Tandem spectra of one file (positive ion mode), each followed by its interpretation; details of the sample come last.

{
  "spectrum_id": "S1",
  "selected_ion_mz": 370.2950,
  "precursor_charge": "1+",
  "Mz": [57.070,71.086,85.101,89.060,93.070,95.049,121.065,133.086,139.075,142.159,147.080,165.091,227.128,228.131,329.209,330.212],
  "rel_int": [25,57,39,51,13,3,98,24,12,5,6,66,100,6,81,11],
  "ion": ["C4H9+","C5H11+","C6H13+","","C7H9+","","C8H9O+","","C8H11O2+","","C10H11O+","C10H13O2+","C12H19O4+","","",""]
}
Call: Ion C21H40NO4+, likely [M+NH4]+ of C21H36O4; structure open. Estimated probability 0.97. It comes off at 7.0 min.

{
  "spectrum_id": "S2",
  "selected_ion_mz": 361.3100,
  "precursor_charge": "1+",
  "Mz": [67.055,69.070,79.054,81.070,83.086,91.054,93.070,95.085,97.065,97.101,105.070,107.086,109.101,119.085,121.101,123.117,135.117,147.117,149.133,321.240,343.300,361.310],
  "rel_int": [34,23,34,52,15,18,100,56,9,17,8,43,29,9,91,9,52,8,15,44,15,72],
  "ion": ["C5H7+","C5H9+","C6H7+","C6H9+","C6H11+","C7H7+","C7H9+","C7H11+","C6H9O+","C7H13+","C8H9+","C8H11+","C8H13+","C9H11+","C9H13+","C9H15+","C10H15+","C11H15+","C11H17+","","C24H39O+ (H2O lost)","precursor"]
}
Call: The ion is C24H41O2+. Likely class: Fatty Acyls. Estimated probability 1.00. It comes off at 7.1 min.

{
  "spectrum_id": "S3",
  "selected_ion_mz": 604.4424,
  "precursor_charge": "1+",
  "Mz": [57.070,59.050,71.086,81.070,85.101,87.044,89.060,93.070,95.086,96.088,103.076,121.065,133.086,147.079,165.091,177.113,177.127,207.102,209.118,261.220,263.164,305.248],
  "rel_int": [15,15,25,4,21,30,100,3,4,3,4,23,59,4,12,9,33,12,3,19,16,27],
  "ion": ["C4H9+","C3H7O+","C5H11+","","C6H13+","C4H7O2+","","C7H9+","","","C5H11O2+","C8H9O+","","","C10H13O2+","","","","","C18H29O+","","C20H33O2+"]
}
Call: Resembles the [M+NH4]+ spectrum of Nonoxynol-9 (CCCCCCCCCc1ccc(OCCOCCOCCOCCOCCOCCOCCOCCOCCO)cc1, m/z 634.4525); the precursor differs by -CH2O. That gives C32H58O9 ([M+NH4]+). Treat the relationship as a lead only. It comes off at 7.2 min.

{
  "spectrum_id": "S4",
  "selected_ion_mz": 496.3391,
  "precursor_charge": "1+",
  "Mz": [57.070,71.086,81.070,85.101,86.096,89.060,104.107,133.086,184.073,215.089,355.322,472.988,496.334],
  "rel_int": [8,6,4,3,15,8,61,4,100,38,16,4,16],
  "ion": ["C4H9+","C5H11+","","","C5H12N+","","C5H14NO+","","C5H15NO4P+","","C22H43O3+","","precursor"]
}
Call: The ion is C24H51NO7P+. Likely class: Glycerophospholipids. Estimated probability 1.00. It comes off at 7.2 min.

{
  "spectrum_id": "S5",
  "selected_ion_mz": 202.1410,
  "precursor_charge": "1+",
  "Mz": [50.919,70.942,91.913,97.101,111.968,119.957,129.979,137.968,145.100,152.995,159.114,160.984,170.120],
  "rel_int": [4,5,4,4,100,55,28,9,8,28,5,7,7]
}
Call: No confident match or formula. It comes off at 7.2 min.

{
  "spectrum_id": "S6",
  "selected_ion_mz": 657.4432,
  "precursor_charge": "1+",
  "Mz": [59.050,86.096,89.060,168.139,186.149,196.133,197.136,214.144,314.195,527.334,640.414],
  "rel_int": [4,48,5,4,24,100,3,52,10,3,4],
  "ion": ["","C5H12N+","","C10H18NO+","C10H20NO2+","C11H18NO2+","","C11H20NO3+","C16H28NO5+","C27H47N2O8+",""]
}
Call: C33H57N3O9, seen as [M+NH4]+. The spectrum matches Enniatin B, CC(C)C1OC(=O)C(C(C)C)N(C)C(=O)C(C(C)C)OC(=O)C(C(C)C)N(C)C(=O)C(C(C)C)OC(=O)C(C(C)C)N(C)C1=O (MSI level 2). It comes off at 7.2 min.

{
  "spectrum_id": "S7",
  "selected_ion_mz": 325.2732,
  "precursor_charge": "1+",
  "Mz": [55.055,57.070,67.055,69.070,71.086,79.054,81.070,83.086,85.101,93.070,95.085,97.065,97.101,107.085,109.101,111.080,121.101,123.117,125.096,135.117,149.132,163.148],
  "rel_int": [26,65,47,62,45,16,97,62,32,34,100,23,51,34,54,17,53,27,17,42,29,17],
  "ion": ["C4H7+","C4H9+","C5H7+","C5H9+","C5H11+","C6H7+","C6H9+","C6H11+","C6H13+","C7H9+","C7H11+","C6H9O+","C7H13+","C8H11+","C8H13+","C7H11O+","C9H13+","C9H15+","C8H13O+","C10H15+","C11H17+","C12H19+"]
}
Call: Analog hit: FA 18:1 | [M+H]+ | delta +42.0106 | +C2H2O. That gives C20H36O3 ([M+H]+). It comes off at 7.2 min.

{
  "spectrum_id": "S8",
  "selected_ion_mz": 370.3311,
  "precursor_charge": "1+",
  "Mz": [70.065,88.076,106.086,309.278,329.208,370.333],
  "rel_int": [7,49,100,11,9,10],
  "ion": ["C4H8N+","C4H10NO+","C4H12NO2+","C20H37O2+ (C2H7NO lost)","","precursor"]
}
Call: Tentative: FA 18:1 amide of diethanolamine (C22H43NO3, [M+H]+). Compound class: N-acyl amide. It comes off at 7.3 min.

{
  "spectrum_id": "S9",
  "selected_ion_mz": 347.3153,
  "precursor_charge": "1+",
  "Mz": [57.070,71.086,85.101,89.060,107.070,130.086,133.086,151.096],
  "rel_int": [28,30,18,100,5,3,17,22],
  "ion": ["C4H9+","C5H11+","C6H13+","","C4H11O3+","","","C6H15O4+"]
}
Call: The ion is C20H43O4+. Likely class: Organooxygen compounds. Estimated probability 1.00. It comes off at 7.4 min.

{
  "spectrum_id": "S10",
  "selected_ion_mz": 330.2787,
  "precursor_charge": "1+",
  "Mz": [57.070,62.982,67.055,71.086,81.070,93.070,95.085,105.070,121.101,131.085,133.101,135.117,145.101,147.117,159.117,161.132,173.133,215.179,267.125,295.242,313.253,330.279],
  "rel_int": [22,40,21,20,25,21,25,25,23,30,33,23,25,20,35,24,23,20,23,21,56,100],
  "ion": ["C4H9+","","C5H7+","C5H11+","C6H9+","C7H9+","C7H11+","C8H9+","C9H13+","C10H11+","C10H13+","C10H15+","C11H13+","C11H15+","C12H15+","C12H17+","C13H17+","C16H23+","","C22H31+ (H2O + NH3 lost)","C22H33O+ (NH3 lost)","precursor"]
}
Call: The ion is C22H36NO+. Estimated probability 0.99. It comes off at 7.5 min.

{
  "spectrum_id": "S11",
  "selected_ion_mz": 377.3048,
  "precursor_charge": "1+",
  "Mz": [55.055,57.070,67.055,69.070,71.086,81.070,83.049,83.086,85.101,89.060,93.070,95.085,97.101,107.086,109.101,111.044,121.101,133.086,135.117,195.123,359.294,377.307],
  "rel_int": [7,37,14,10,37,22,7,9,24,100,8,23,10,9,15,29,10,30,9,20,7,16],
  "ion": ["C4H7+","C4H9+","C5H7+","C5H9+","C5H11+","C6H9+","C5H7O+","C6H11+","C6H13+","","C7H9+","C7H11+","C7H13+","C8H11+","C8H13+","C6H7O2+","C9H13+","","C10H15+","","C24H39O2+ (H2O lost)","precursor"]
}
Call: The ion is C24H41O3+. Estimated probability 0.99. It comes off at 7.6 min.

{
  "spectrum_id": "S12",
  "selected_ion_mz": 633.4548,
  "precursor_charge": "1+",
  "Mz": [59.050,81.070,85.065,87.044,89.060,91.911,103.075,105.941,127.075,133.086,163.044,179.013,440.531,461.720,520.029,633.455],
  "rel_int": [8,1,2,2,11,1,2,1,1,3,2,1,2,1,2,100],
  "ion": ["C3H7O+","C6H9+","C5H9O+","C4H7O2+","C4H9O2+","","C5H11O2+","","C7H11O2+","C6H13O3+","","","","","","precursor"]
}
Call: Ion C32H66NaO10+, likely [M+Na]+ of C32H66O10; structure open. Likely class: Organooxygen compounds. Another ion of the same compound would help confirm this. Estimated probability 0.92. It comes off at 7.6 min.

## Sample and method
Sample origin: Mus musculus
Instrument: Q Exactive
Study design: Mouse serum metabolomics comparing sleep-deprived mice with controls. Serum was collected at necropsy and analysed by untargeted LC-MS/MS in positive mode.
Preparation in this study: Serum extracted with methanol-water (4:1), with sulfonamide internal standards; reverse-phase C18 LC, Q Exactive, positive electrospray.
Health: healthy
Material: serum
Extract: methanol-water (4:1)
Treatment: control (no sleep deprivation)
Strain: C57BL/6N
Method: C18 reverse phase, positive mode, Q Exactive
Project: ONR Primary - plasma
